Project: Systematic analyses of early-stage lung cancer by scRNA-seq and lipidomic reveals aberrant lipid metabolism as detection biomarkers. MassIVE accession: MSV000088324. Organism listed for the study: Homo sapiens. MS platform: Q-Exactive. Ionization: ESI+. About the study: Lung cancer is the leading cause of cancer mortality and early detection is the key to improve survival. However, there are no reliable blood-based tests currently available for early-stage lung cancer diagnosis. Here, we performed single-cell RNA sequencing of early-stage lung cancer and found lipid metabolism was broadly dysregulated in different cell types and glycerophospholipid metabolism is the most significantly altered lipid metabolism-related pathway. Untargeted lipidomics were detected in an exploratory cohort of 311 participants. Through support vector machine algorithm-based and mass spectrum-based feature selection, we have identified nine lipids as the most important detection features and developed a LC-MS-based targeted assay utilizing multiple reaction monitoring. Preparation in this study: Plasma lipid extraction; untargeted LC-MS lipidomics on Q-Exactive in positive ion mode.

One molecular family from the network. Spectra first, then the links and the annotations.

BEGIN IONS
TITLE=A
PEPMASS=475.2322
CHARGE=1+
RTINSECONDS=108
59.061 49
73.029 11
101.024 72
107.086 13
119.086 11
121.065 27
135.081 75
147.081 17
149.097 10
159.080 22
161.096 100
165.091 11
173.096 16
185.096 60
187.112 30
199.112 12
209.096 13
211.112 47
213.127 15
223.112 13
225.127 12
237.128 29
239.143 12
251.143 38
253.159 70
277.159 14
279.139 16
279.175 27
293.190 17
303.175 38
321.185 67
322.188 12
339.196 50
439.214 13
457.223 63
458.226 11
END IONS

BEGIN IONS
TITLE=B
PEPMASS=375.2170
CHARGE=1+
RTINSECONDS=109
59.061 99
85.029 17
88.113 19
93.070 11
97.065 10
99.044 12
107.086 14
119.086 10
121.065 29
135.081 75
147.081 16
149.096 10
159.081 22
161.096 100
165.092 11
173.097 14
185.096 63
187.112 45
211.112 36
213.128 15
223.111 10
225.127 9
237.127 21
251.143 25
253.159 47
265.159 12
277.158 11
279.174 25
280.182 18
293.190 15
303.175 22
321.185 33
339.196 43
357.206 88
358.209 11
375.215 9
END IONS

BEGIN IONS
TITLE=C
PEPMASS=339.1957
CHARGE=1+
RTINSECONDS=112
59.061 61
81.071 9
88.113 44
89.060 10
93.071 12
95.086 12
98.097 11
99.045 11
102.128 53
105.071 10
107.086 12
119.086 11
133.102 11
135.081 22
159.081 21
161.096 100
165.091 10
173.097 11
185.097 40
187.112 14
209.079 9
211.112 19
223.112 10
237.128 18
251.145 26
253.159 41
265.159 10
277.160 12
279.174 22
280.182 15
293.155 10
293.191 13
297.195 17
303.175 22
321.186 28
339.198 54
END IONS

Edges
A = B +C4H4O3 (100.015)
B = C +H4O2 (36.021)

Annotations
B: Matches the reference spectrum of methylprednisolone. Formula C22H30O5, ion [M+H]+, structure CC1CC2C(C(O)CC3(C)C2CCC3(O)C(=O)CO)C2(C)C=CC(=O)C=C12. Alternative with the same formula: CC1=C2CC(=O)C=CC2(C)C2C(O)CC3(C)C(CCC3(O)C(=O)CO)C2C1.
A: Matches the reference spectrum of Methylprednisolone hemisuccinate. Formula C26H34O8, ion [M+H]+, structure CC1CC2C(C(O)CC3(C)C2CCC3(O)C(=O)COC(=O)CCC(=O)O)C2(C)C=CC(=O)C=C12. The spectrum does not separate it from CC1=C2CC(=O)C=CC2(C)C2C(O)CC3(C)C(CCC3(O)C(=O)COC(=O)CCC(=O)O)C2C1.
C: The ion is C22H27O3+.
